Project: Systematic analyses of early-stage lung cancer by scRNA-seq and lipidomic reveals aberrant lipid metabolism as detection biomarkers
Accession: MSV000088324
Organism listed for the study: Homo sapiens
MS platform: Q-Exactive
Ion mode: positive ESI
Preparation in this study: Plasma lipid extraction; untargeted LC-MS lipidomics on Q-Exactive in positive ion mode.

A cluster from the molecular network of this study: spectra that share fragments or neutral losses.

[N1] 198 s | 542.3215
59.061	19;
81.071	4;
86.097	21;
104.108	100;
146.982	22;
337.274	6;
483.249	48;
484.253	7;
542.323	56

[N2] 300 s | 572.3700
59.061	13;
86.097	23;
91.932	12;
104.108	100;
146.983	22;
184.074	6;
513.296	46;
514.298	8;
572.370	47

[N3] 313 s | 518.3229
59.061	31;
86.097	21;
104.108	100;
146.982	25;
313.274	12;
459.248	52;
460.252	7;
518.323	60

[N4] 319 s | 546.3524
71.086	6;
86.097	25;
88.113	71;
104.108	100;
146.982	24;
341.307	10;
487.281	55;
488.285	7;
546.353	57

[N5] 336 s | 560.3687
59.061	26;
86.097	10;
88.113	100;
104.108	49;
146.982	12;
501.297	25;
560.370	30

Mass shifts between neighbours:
N1 to N2: +30.049, +C2H6
N3 to N2: +54.047, +C4H6
N1 to N4: +4.031, +H4
N4 to N5: +14.016, +CH2

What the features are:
N2: Likely formula C28H56NO7P ([M+Na]+, ion C28H56NNaO7P+).
N1: Likely formula C26H50NO7P ([M+Na]+, ion C26H50NNaO7P+).
N3: [M+Na]+ of LPC 16:0, C24H50NO7P; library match, given at the level the spectrum supports.
N4: [M+Na]+ of C26H54NO7P. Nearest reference: LPC 18:0; the fit is partial.
N5: analog of N4 with +CH2: C27H56NO7P as [M+Na]+ (level 3). Most simply one more CH2 (methylated form or homolog), position undetermined.
